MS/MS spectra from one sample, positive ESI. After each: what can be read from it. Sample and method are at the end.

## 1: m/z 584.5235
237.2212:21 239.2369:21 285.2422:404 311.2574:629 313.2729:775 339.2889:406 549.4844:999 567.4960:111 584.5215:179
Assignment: DG 32:1, C35H66O5, [M+NH4]+; diacylglycerol by its class-specific fragments. RT 443 s.
Peak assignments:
- m/z 285.2422 C17H33O3+
- m/z 311.2574 C19H35O3+
- m/z 313.2729 C19H37O3+
- m/z 339.2889 C21H39O3+
- m/z 549.4844 C35H65O4+
- m/z 567.4960 C35H67O5+
- m/z 584.5215 C35H70NO5+ (precursor)

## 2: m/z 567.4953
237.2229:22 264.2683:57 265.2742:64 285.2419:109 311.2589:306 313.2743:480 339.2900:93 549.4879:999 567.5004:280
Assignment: Likely formula C35H66O5 ([M+H]+, ion C35H67O5+). Confidence 0.97. RT 445 s.
Peak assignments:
- m/z 285.2419 C17H33O3+
- m/z 311.2589 C19H35O3+
- m/z 313.2743 C19H37O3+
- m/z 339.2900 C21H39O3+
- m/z 549.4879 C35H65O4+
- m/z 567.5004 C35H67O5+ (precursor)

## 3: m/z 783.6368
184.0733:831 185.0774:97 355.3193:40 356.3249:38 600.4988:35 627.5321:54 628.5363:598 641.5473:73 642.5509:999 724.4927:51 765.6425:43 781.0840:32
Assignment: Lipid: SM 40:3;O2 (C45H87N2O6P, [M+H]+). RT 427 s.
Peak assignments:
- m/z 184.0733 C5H15NO4P+
- m/z 355.3193 C22H43O3+

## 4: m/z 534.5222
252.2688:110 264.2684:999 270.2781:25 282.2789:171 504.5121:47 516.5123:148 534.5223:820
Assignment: The ion is C35H68NO2+. Confidence 1.00. RT 425 s.
Peak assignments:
- m/z 252.2688 C17H34N+
- m/z 264.2684 C18H34N+
- m/z 282.2789 C18H36NO+
- m/z 504.5121 C34H66NO+
- m/z 516.5123 C35H66NO+
- m/z 534.5223 C35H68NO2+ (precursor)

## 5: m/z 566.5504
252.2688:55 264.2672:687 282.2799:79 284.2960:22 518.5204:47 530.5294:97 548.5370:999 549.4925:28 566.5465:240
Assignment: ceramide; Cer 18:1;O2/18:0; C36H71NO3; [M+H]+. Double-bond positions are not determined. RT 441 s.
Peak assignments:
- m/z 252.2688 C17H34N+
- m/z 264.2672 C18H34N+
- m/z 282.2799 C18H36NO+
- m/z 530.5294 C36H68NO+
- m/z 548.5370 C36H70NO2+
- m/z 566.5465 C36H72NO3+ (precursor)

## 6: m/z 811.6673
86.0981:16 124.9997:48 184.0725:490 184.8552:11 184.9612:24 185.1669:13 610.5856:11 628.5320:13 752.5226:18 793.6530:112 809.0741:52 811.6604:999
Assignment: Level 3: SM 42:3;O2 | C47H91N2O6P | [M+H]+. RT 445 s.
Peak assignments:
- m/z 124.9997 C2H6O4P+
- m/z 184.0725 C5H15NO4P+
- m/z 811.6604 C47H92N2O6P+ (precursor)

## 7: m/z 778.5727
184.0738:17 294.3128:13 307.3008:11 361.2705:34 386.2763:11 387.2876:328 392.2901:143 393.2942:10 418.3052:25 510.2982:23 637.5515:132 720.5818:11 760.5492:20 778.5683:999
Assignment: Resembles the [M+H]+ spectrum of PE O-38:6 (m/z 750.5432); the precursor differs by +C2H4. That gives C45H80NO7P ([M+H]+). Treat the relationship as a lead only. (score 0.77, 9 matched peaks). RT 445 s.
Peak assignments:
- m/z 184.0738 C5H15NO4P+
- m/z 307.3008 C21H39O+
- m/z 387.2876 C25H39O3+
- m/z 392.2901 C20H43NO4P+
- m/z 510.2982 C27H45NO6P+
- m/z 778.5683 C45H81NO7P+ (precursor)

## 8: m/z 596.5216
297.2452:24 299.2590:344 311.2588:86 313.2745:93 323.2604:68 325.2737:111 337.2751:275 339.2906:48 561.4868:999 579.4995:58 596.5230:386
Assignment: DG 15:0_18:2, C36H66O5, [M+NH4]+; diacylglycerol by its class-specific fragments. RT 438 s.
Peak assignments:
- m/z 299.2590 C18H35O3+
- m/z 311.2588 C19H35O3+
- m/z 313.2745 C19H37O3+
- m/z 325.2737 C20H37O3+
- m/z 337.2751 C21H37O3+
- m/z 339.2906 C21H39O3+
- m/z 561.4868 C36H65O4+
- m/z 579.4995 C36H67O5+
- m/z 596.5230 C36H70NO5+ (precursor)

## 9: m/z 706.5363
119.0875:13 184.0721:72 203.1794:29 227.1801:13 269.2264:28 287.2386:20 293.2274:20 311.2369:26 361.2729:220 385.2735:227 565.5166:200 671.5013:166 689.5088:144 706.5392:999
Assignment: Formula only (level 4): ion C45H72NO5+; adduct uncertain. RT 423 s.
Peak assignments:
- m/z 184.0721 C9H12O4+•
- m/z 203.1794 C15H23+
- m/z 227.1801 C17H23+
- m/z 269.2264 C20H29+
- m/z 287.2386 C20H31O+
- m/z 293.2274 C22H29+
- m/z 311.2369 C22H31O+
- m/z 361.2729 C23H37O3+
- m/z 385.2735 C25H37O3+
- m/z 671.5013 C45H67O4+
- m/z 706.5392 C45H72NO5+ (precursor)

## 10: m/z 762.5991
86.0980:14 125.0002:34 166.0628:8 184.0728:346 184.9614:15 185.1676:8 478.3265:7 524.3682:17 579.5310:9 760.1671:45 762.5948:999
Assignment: PC 34:0, C42H84NO8P, [M+H]+; phosphatidylcholine by its class-specific fragments. Only the total of carbons and double bonds is known. RT 444 s.
Peak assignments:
- m/z 125.0002 C2H6O4P+
- m/z 184.0728 C5H15NO4P+
- m/z 524.3682 C26H55NO7P+
- m/z 762.5948 C42H85NO8P+ (precursor)

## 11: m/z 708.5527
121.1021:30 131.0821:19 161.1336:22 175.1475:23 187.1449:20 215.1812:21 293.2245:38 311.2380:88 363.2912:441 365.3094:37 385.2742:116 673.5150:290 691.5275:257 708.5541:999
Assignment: Fragments are those of a diacylglycerol. Mass fits DG 20:3_22:6, C45H70O5, as [M+NH4]+. RT 439 s.
Peak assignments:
- m/z 121.1021 C9H13+
- m/z 175.1475 C13H19+
- m/z 311.2380 C22H31O+
- m/z 363.2912 C23H39O3+
- m/z 385.2742 C25H37O3+
- m/z 673.5150 C45H69O4+
- m/z 691.5275 C45H71O5+
- m/z 708.5541 C45H74NO5+ (precursor)

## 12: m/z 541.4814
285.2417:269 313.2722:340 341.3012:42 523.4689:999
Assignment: Likely formula C33H64O5 ([M+H]+, ion C33H65O5+). Class: Glycerolipids. Confidence 1.00. RT 441 s.
Peak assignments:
- m/z 285.2417 C17H33O3+
- m/z 313.2722 C19H37O3+
- m/z 523.4689 C33H63O4+

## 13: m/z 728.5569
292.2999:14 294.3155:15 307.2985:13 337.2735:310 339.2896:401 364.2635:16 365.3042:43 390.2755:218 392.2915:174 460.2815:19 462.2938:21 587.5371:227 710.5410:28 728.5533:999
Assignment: C41H78NO7P, [M+H]+: PE O-36:3 or an isomer (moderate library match). Sum composition; the individual chains are not resolved. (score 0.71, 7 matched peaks). RT 436 s.
Peak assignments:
- m/z 337.2735 C21H37O3+
- m/z 339.2896 C21H39O3+
- m/z 390.2755 C20H41NO4P+
- m/z 587.5371 C39H71O3+
- m/z 728.5533 C41H79NO7P+ (precursor)

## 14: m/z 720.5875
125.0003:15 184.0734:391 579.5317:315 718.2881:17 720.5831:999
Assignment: Level 3: PC O-32:0 | C40H82NO7P | [M+H]+. RT 431 s.
Peak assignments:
- m/z 184.0734 C5H15NO4P+
- m/z 579.5317 C37H71O4+
- m/z 720.5831 C40H83NO7P+ (precursor)

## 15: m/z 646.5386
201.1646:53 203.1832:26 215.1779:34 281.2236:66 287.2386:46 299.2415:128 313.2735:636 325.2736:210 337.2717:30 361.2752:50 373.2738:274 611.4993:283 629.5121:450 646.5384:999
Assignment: DG 16:0_21:5, C40H68O5, [M+NH4]+; diacylglycerol by its class-specific fragments. RT 441 s.
Peak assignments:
- m/z 201.1646 C15H21+
- m/z 287.2386 C20H31O+
- m/z 313.2735 C19H37O3+
- m/z 325.2736 C20H37O3+
- m/z 337.2717 C21H37O3+
- m/z 361.2752 C23H37O3+
- m/z 373.2738 C24H37O3+
- m/z 629.5121 C40H69O5+
- m/z 646.5384 C40H72NO5+ (precursor)

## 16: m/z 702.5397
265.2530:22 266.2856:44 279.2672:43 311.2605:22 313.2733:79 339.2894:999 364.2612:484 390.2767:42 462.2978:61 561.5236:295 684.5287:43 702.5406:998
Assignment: Likely formula C39H76NO7P ([M+H]+, ion C39H77NO7P+). Confidence 1.00. RT 426 s.
Peak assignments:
- m/z 266.2856 C18H36N+
- m/z 279.2672 C19H35O+
- m/z 313.2733 C19H37O3+
- m/z 339.2894 C21H39O3+
- m/z 390.2767 C20H41NO4P+
- m/z 462.2978 C23H45NO6P+
- m/z 561.5236 C37H69O3+
- m/z 684.5287 C39H75NO6P+
- m/z 702.5406 C39H77NO7P+ (precursor)

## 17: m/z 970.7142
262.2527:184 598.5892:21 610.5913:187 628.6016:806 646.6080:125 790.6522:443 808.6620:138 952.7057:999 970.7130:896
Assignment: Likely formula C54H99NO13 ([M+H]+, ion C54H100NO13+). Class: Sphingolipids. Confidence 0.97. RT 432 s.
Peak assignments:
- m/z 262.2527 C18H32N+
- m/z 610.5913 C42H76NO+
- m/z 628.6016 C42H78NO2+
- m/z 952.7057 C54H98NO12+
- m/z 970.7130 C54H100NO13+ (precursor)

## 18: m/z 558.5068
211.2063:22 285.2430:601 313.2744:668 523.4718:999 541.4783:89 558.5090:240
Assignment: Head-group and chain ions give diacylglycerol: DG 14:0_16:0, C33H64O5, [M+NH4]+. RT 438 s.
Peak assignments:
- m/z 285.2430 C17H33O3+
- m/z 313.2744 C19H37O3+
- m/z 523.4718 C33H63O4+
- m/z 558.5090 C33H68NO5+ (precursor)

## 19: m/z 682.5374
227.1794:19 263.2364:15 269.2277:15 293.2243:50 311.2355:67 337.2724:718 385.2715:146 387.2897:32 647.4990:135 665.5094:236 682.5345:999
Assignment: Level 4: C41H73NO5 | [M+Na]+. RT 418 s.
Peak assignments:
- m/z 387.2897 C25H39O3+
- m/z 665.5094 C41H70NaO5+
- m/z 682.5345 C41H73NNaO5+ (precursor)

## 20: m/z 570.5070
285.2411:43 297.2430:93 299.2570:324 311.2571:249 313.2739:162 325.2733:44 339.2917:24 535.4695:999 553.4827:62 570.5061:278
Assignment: Fragments are those of a diacylglycerol. Mass fits DG 31:1, C34H64O5, as [M+NH4]+. RT 430 s.
Peak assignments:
- m/z 285.2411 C17H33O3+
- m/z 297.2430 C18H33O3+
- m/z 299.2570 C18H35O3+
- m/z 311.2571 C19H35O3+
- m/z 313.2739 C19H37O3+
- m/z 325.2733 C20H37O3+
- m/z 535.4695 C34H63O4+
- m/z 553.4827 C34H65O5+
- m/z 570.5061 C34H68NO5+ (precursor)

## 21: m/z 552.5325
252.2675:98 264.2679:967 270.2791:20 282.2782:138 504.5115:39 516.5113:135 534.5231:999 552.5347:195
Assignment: ceramide; Cer 18:1;O2/17:0; C35H69NO3; [M+H]+. RT 422 s.
Peak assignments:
- m/z 252.2675 C17H34N+
- m/z 264.2679 C18H34N+
- m/z 282.2782 C18H36NO+
- m/z 516.5113 C35H66NO+
- m/z 534.5231 C35H68NO2+
- m/z 552.5347 C35H70NO3+ (precursor)

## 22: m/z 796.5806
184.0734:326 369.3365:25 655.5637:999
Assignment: The ion is C45H83NO8P+. Confidence 1.00. RT 446 s.
Peak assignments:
- m/z 184.0734 C5H15NO4P+
- m/z 655.5637 C43H75O4+

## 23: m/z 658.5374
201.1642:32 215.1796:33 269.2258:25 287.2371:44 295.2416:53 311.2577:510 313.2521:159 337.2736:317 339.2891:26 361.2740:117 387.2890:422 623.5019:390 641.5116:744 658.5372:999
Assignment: DG 38:6, C41H68O5, [M+NH4]+; diacylglycerol by its class-specific fragments. RT 425 s.
Peak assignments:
- m/z 201.1642 C15H21+
- m/z 215.1796 C16H23+
- m/z 287.2371 C20H31O+
- m/z 295.2416 C22H31+
- m/z 311.2577 C19H35O3+
- m/z 313.2521 C22H33O+
- m/z 337.2736 C21H37O3+
- m/z 361.2740 C23H37O3+
- m/z 387.2890 C25H39O3+
- m/z 623.5019 C41H67O4+
- m/z 641.5116 C41H69O5+
- m/z 658.5372 C41H72NO5+ (precursor)

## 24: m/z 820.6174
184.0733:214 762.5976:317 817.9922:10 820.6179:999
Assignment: [M+H]+ of PC O-40:6, C48H86NO7P (rule-based lipid annotation). Only the total of carbons and double bonds is known. RT 440 s.
Peak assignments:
- m/z 184.0733 C5H15NO4P+
- m/z 820.6179 C48H87NO7P+ (precursor)

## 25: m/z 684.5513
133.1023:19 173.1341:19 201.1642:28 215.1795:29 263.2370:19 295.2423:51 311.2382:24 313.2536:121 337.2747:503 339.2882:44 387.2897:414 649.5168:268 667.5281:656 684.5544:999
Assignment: Fragments are those of a diacylglycerol. Mass fits DG 18:2_22:5, C43H70O5, as [M+NH4]+. Double-bond positions are not determined. RT 433 s.
Peak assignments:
- m/z 201.1642 C15H21+
- m/z 215.1795 C16H23+
- m/z 295.2423 C22H31+
- m/z 313.2536 C22H33O+
- m/z 337.2747 C21H37O3+
- m/z 339.2882 C21H39O3+
- m/z 387.2897 C25H39O3+
- m/z 649.5168 C43H69O4+
- m/z 667.5281 C43H71O5+
- m/z 684.5544 C43H74NO5+ (precursor)

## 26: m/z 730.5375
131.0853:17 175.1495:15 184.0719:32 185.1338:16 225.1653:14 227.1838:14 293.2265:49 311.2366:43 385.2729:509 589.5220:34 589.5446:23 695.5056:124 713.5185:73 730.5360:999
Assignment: The ion is C47H72NO5+. Confidence 0.99. RT 415 s.
Peak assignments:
- m/z 293.2265 C22H29+
- m/z 311.2366 C22H31O+
- m/z 385.2729 C25H37O3+
- m/z 695.5056 C47H67O4+
- m/z 730.5360 C47H72NO5+ (precursor)

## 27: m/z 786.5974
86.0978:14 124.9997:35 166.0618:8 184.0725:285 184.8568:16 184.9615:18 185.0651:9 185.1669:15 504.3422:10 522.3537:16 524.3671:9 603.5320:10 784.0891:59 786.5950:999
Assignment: [M+H]+ of PC 36:2, C44H84NO8P (rule-based lipid annotation). RT 413 s.
Peak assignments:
- m/z 124.9997 C2H6O4P+
- m/z 184.0725 C5H15NO4P+
- m/z 522.3537 C26H53NO7P+
- m/z 786.5950 C44H85NO8P+ (precursor)

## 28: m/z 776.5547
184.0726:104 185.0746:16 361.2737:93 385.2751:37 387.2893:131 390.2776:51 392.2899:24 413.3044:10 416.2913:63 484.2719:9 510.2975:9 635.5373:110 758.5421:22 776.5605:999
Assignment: The ion is C45H79NO7P+. Confidence 0.99. RT 413 s.
Peak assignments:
- m/z 184.0726 C5H15NO4P+
- m/z 361.2737 C23H37O3+
- m/z 385.2751 C25H37O3+
- m/z 387.2893 C25H39O3+
- m/z 392.2899 C24H40O4+•
- m/z 416.2913 C22H43NO4P+
- m/z 510.2975 C27H45NO6P+
- m/z 776.5605 C45H79NO7P+ (precursor)

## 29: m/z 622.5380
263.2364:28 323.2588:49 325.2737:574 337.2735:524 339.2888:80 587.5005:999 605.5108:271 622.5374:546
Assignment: Level 3: DG 17:1_18:2 | C38H68O5 | [M+NH4]+. RT 444 s.
Peak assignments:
- m/z 323.2588 C20H35O3+
- m/z 325.2737 C20H37O3+
- m/z 337.2735 C21H37O3+
- m/z 339.2888 C21H39O3+
- m/z 587.5005 C38H67O4+
- m/z 605.5108 C38H69O5+
- m/z 622.5374 C38H72NO5+ (precursor)

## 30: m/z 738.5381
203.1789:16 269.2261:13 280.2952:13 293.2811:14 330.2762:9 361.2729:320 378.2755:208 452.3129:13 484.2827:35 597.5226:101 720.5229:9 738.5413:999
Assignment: Likely formula C42H76NO7P ([M+H]+, ion C42H77NO7P+). Confidence 0.99. RT 415 s.
Peak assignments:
- m/z 203.1789 C15H23+
- m/z 361.2729 C23H37O3+
- m/z 378.2755 C19H41NO4P+
- m/z 452.3129 C22H47NO6P+
- m/z 484.2827 C25H43NO6P+
- m/z 597.5226 C40H69O3+
- m/z 738.5413 C42H77NO7P+ (precursor)

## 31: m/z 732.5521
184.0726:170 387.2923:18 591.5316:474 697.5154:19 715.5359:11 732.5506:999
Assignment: The ion is C40H79NO8P+. Confidence 1.00. RT 429 s.
Peak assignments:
- m/z 184.0726 C5H15NO4P+
- m/z 591.5316 C38H71O4+
- m/z 697.5154 C40H74O7P+
- m/z 732.5506 C40H79NO8P+ (precursor)

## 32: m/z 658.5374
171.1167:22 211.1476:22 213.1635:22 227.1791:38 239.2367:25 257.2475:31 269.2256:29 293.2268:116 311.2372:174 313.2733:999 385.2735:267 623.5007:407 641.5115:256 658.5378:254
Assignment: Lipid: DG 16:0_22:6 (C41H68O5, [M+NH4]+). RT 446 s.
Peak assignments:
- m/z 293.2268 C22H29+
- m/z 311.2372 C22H31O+
- m/z 313.2733 C19H37O3+
- m/z 385.2735 C25H37O3+
- m/z 623.5007 C41H67O4+
- m/z 641.5115 C41H69O5+
- m/z 658.5378 C41H72NO5+ (precursor)

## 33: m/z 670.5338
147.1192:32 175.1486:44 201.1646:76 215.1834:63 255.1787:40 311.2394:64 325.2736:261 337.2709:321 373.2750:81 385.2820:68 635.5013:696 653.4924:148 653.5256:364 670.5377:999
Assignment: DG 39:7, C42H68O5, [M+NH4]+; diacylglycerol by its class-specific fragments. RT 426 s.
Peak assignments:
- m/z 175.1486 C13H19+
- m/z 201.1646 C15H21+
- m/z 325.2736 C20H37O3+
- m/z 373.2750 C24H37O3+
- m/z 635.5013 C42H67O4+
- m/z 670.5377 C42H72NO5+ (precursor)

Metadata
Source: Mus musculus
Health: diabetic
Material: kidney
Enos background: +/+
Genotype: db/db
Dataset: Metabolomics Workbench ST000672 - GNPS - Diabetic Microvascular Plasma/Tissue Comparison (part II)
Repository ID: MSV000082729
